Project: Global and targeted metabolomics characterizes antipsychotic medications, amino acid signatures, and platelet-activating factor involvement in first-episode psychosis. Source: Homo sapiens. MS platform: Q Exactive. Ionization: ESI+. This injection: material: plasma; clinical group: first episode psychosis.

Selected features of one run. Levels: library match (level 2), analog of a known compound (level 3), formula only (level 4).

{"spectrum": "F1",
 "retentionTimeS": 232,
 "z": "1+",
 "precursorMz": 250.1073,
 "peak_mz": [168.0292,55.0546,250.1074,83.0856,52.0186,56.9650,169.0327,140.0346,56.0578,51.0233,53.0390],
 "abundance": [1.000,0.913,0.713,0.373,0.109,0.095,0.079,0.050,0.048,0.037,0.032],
 "assignment": ["C7H6NO4+ (C6H10 lost)","C4H7+ (C9H9NO4 lost)","C13H16NO4+ (precursor)","C6H11+ (C7H5NO4 lost)","C3H2N+ (C10H14O4 lost)","","","C6H6NO3+ (C7H10O lost)","","",""]}
Interpretation: Best ion formula, uncertain: C13H16NO4+.

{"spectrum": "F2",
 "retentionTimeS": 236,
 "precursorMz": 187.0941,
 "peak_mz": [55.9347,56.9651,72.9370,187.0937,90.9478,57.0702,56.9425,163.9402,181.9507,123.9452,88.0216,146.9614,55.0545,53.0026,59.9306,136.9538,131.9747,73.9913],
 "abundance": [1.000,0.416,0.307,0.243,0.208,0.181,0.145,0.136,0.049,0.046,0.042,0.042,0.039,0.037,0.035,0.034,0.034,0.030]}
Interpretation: Unassigned.

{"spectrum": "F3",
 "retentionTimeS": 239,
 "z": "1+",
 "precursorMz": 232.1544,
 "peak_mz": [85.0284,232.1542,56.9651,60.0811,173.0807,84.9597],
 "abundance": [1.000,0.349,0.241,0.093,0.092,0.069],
 "assignment": ["C4H5O2+ (C7H17NO2 lost)","C11H22NO4+ (precursor)","","C3H10N+ (C8H12O4 lost)","C8H13O4+ (C3H9N lost)",""]}
Interpretation: acylcarnitine; CAR 4:0; C11H21NO4; [M+H]+. Branching and the place of the chain on the backbone are not determined.

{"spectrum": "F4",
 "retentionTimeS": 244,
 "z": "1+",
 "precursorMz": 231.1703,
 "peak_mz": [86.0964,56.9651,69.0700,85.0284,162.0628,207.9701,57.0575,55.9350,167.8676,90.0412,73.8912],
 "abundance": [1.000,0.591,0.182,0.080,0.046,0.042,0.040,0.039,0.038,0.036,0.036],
 "assignment": ["C5H12N+ (C6H11NO3 lost)","","C5H9+ (C6H14N2O3 lost)","C4H5O2+ (C7H18N2O lost)","","","","","","",""]}
Interpretation: Ion C11H23N2O3+, likely [M+H]+ of C11H22N2O3; structure open.

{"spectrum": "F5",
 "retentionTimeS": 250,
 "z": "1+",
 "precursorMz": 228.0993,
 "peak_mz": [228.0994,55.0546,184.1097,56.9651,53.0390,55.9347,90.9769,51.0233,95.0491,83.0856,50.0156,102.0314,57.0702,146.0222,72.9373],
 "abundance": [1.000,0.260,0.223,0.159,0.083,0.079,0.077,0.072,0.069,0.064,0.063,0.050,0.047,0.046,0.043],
 "assignment": ["C12H15NNaO2+ (precursor)","C4H7+ (C8H8NNaO2 lost)","C11H15NNa+ (CO2 lost)","","C4H5+ (C8H10NNaO2 lost)","","","C4H3+ (C8H12NNaO2 lost)","C6H7O+ (C6H8NNaO lost)","C6H11+ (C6H4NNaO2 lost)","C4H2+•","C5H5NNa+ (C7H10O2 lost)","C4H9+ (C8H6NNaO2 lost)","C6H5NNaO2+ (C6H10 lost)",""]}
Interpretation: The ion is C12H15NNaO2+. Another ion of the same compound would help confirm this.

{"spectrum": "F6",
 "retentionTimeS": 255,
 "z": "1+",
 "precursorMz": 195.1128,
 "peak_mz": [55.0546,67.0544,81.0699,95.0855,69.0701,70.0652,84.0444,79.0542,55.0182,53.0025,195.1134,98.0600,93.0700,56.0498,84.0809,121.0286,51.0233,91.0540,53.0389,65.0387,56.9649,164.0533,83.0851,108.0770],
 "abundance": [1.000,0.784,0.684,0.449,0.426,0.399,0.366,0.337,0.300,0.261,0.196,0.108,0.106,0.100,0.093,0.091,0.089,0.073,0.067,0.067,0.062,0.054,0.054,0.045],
 "assignment": ["C4H7+ (C6H8N2O2 lost)","C5H7+ (C5H8N2O2 lost)","C6H9+ (C4H6N2O2 lost)","C7H11+ (C3H4N2O2 lost)","C5H9+ (C5H6N2O2 lost)","C4H8N+ (C6H7NO2 lost)","C4H6NO+ (C6H9NO lost)","C6H7+ (C4H8N2O2 lost)","C3H3O+ (C7H12N2O lost)","C3HO+ (C7H14N2O lost)","C10H15N2O2+ (precursor)","C5H8NO+ (C5H7NO lost)","C7H9+ (C3H6N2O2 lost)","C3H6N+ (C7H9NO2 lost)","C5H10N+ (C5H5NO2 lost)","C7H5O2+ (C3H10N2 lost)","C4H3+ (C6H12N2O2 lost)","C7H7+ (C3H8N2O2 lost)","C4H5+ (C6H10N2O2 lost)","C5H5+ (C5H10N2O2 lost)","","","C6H11+ (C4H4N2O2 lost)",""]}
Interpretation: The ion is C10H15N2O2+.
Chance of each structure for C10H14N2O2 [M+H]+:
1,8-diisocyanatooct-1-ene, O=C=NC=CCCCCCCN=C=O 7%
1,3-bis(isocyanatomethyl)cyclohexane, O=C=NCC1CCCC(CN=C=O)C1 5%
none of these 88%

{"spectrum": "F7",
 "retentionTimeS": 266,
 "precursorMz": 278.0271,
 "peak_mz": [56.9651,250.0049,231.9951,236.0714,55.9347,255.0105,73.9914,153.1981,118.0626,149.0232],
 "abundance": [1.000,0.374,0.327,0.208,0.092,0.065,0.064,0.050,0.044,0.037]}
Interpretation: Not annotated.

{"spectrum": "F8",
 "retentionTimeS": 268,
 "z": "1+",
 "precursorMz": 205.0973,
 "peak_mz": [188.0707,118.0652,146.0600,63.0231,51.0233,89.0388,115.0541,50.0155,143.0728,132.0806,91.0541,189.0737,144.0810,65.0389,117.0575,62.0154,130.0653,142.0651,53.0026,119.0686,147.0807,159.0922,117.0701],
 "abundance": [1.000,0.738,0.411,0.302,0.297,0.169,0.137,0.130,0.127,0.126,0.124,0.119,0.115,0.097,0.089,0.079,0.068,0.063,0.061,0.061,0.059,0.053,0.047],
 "assignment": ["C11H10NO2+ (NH3 lost)","C8H8N+ (C3H5NO2 lost)","C9H8NO+ (C2H5NO lost)","","","","C9H7+ (C2H6N2O2 lost)","","C10H9N+•","C9H10N+ (C2H3NO2 lost)","C7H7+ (C4H6N2O2 lost)","","C10H10N+ (CH3NO2 lost)","","","","C9H8N+ (C2H5NO2 lost)","C10H8N+ (CH5NO2 lost)","","","","C10H11N2+ (CH2O2 lost)",""]}
Interpretation: C11H12N2O2, [M+H]+: Tryptophan or an isomer (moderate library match). NC(Cc1c[nH]c2ccccc12)C(=O)O

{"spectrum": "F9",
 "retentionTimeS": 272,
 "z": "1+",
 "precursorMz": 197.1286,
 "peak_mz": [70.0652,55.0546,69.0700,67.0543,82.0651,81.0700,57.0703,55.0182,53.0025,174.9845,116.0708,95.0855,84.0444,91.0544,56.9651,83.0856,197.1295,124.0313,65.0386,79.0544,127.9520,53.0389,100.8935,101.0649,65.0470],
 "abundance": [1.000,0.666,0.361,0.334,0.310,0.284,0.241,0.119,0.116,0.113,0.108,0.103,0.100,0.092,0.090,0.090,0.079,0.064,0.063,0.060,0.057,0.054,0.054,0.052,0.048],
 "assignment": ["C4H8N+ (C6H9NO2 lost)","C4H7+ (C6H10N2O2 lost)","C5H9+ (C5H8N2O2 lost)","C5H7+ (C5H10N2O2 lost)","C5H8N+ (C5H9NO2 lost)","C6H9+ (C4H8N2O2 lost)","C4H9+ (C6H8N2O2 lost)","C3H3O+ (C7H14N2O lost)","C3HO+ (C7H16N2O lost)","","C5H10NO2+ (C5H7N lost)","C7H11+ (C3H6N2O2 lost)","C4H6NO+ (C6H11NO lost)","C7H7+ (C3H10N2O2 lost)","","C6H11+ (C4H6N2O2 lost)","C10H17N2O2+ (precursor)","","C5H5+ (C5H12N2O2 lost)","C6H7+ (C4H10N2O2 lost)","","C4H5+ (C6H12N2O2 lost)","","",""]}
Interpretation: The ion is C10H17N2O2+.

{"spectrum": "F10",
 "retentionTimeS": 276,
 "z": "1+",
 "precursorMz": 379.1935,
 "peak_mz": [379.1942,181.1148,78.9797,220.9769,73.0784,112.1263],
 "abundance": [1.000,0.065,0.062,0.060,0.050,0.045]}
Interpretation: Not annotated.

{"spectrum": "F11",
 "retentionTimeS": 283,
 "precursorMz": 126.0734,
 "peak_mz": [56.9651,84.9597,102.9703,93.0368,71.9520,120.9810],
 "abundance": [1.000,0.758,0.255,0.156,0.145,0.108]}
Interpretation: Unassigned.

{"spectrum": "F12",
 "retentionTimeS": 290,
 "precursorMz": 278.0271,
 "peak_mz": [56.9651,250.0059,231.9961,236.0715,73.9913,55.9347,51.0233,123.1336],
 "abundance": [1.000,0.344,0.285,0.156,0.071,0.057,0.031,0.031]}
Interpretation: No annotation.

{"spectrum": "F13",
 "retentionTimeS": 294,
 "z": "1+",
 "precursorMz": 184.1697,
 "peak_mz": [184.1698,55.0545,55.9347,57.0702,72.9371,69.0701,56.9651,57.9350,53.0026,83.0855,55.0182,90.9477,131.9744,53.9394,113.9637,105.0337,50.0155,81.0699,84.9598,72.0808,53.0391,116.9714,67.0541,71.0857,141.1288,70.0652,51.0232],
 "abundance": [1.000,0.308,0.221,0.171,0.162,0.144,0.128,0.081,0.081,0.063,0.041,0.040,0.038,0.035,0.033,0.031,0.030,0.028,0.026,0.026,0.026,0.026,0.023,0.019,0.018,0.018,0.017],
 "assignment": ["C11H22NO+ (precursor)","C4H7+ (C7H15NO lost)","","C4H9+ (C7H13NO lost)","","C5H9+ (C6H13NO lost)","","","C3HO+ (C8H21N lost)","C6H11+ (C5H11NO lost)","C3H3O+ (C8H19N lost)","","","","","","","C6H9+ (C5H13NO lost)","","C4H10N+ (C7H12O lost)","C4H5+ (C7H17NO lost)","","C5H7+ (C6H15NO lost)","C5H11+ (C6H11NO lost)","","C4H8N+ (C7H14O lost)","C4H3+ (C7H19NO lost)"]}
Interpretation: The ion is C11H22NO+.

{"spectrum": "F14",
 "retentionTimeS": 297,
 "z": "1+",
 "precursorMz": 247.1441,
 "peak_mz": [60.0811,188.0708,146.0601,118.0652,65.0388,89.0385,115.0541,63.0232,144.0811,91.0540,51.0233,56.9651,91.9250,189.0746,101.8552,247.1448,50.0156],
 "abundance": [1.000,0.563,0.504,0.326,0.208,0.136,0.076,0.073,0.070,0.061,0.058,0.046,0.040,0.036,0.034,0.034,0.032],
 "assignment": ["C3H10N+ (C11H9NO2 lost)","C11H10NO2+ (C3H9N lost)","C9H8NO+ (C5H11NO lost)","C8H8N+ (C6H11NO2 lost)","C5H5+ (C9H14N2O2 lost)","C7H5+ (C7H14N2O2 lost)","C9H7+ (C5H12N2O2 lost)","C5H3+ (C9H16N2O2 lost)","C10H10N+ (C4H9NO2 lost)","C7H7+ (C7H12N2O2 lost)","","","","","","C14H19N2O2+ (precursor)",""]}
Interpretation: [M]+ of C14H19N2O2. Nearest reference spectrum Hypaphorine, C[N+](C)(C)C(Cc1c[nH]c2ccccc12)C(=O)O; the fit is partial, so an isomer is as likely.

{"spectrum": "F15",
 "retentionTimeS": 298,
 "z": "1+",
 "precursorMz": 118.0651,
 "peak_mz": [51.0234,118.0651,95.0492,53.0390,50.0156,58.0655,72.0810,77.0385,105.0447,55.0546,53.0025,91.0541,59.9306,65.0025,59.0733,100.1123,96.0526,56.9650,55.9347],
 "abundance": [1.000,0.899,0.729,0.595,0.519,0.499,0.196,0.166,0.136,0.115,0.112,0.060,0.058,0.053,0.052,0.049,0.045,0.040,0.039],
 "assignment": ["C4H3+ (C4H5N lost)","C8H8N+ (precursor)","","C4H5+ (C4H3N lost)","C4H2+•","","","C6H5+ (C2H3N lost)","","","","C7H7+ (HCN lost)","","","","","","",""]}
Interpretation: The ion is C8H8N+.

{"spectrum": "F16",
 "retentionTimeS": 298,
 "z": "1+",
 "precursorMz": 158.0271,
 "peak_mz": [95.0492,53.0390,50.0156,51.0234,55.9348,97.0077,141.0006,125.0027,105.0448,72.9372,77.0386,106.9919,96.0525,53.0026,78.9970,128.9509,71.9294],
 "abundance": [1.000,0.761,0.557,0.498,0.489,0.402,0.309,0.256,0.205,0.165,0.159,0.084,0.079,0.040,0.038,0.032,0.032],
 "assignment": ["C6H7O+ (HNOS lost)","C4H5+ (C2H3NO2S lost)","C4H2+•","C4H3+ (C2H5NO2S lost)","","","C6H5O2S+ (NH3 lost)","","","","C6H5+ (H3NO2S lost)","","","C3HO+ (C3H7NOS lost)","","",""]}
Interpretation: The ion is C6H8NO2S+.

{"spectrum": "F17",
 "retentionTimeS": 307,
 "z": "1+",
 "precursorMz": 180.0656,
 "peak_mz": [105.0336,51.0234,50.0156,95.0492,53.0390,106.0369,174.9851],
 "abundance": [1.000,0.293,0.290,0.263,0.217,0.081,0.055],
 "assignment": ["C7H5O+ (C2H5NO2 lost)","C4H3+ (C5H7NO3 lost)","C4H2+•","C6H7O+ (C3H3NO2 lost)","C4H5+ (C5H5NO3 lost)","",""]}
Interpretation: The ion is C9H10NO3+.

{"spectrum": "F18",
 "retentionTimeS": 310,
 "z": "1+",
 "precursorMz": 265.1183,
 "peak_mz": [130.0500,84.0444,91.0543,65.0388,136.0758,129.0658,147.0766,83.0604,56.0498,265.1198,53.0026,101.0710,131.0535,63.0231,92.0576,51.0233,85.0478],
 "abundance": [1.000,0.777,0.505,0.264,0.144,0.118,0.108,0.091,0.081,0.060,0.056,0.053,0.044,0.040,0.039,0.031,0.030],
 "assignment": ["C5H8NO3+ (*C(CCC(N)=O)C(=O)O)","C4H6NO+ (C9H11NO3 lost)","C7H7+ benzyl/tropylium","","C8H10NO+ (*NC(=O)Cc1ccccc1)","C5H9N2O2+ (C8H8O2 lost)","C5H11N2O3+ (*NC(CCC(N)=O)C(=O)O)","C4H7N2+ (C9H10O4 lost)","C3H6N+","C13H17N2O4+ (precursor)","","C4H9N2O+ (C9H8O3 lost)","","","","",""]}
Interpretation: Putatively Phenylacetylglutamine (C13H16N2O4, [M+H]+): NC(=O)CCC(NC(=O)Cc1ccccc1)C(=O)O

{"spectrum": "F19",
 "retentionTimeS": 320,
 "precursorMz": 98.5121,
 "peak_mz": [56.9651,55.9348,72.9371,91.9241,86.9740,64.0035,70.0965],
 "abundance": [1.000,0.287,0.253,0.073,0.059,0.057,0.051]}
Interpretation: No confident match or formula.

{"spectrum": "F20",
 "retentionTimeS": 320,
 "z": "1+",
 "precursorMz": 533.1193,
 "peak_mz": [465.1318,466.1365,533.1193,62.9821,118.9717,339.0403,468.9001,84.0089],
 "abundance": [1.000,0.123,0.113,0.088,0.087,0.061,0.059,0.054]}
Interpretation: Unassigned.

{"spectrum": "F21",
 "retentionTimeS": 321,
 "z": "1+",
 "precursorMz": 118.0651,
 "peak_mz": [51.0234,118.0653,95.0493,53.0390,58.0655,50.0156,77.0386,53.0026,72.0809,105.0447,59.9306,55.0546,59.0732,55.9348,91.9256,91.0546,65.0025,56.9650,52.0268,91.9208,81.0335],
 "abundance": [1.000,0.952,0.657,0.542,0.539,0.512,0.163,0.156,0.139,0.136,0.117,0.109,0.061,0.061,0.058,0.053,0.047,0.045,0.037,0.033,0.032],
 "assignment": ["C4H3+ (C4H5N lost)","C8H8N+ (precursor)","","C4H5+ (C4H3N lost)","","C4H2+•","C6H5+ (C2H3N lost)","","","","","","","","","C7H7+ (HCN lost)","","","","",""]}
Interpretation: The ion is C8H8N+.

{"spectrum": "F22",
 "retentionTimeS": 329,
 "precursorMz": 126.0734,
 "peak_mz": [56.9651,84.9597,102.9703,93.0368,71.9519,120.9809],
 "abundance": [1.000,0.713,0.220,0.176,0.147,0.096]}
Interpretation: Unknown.
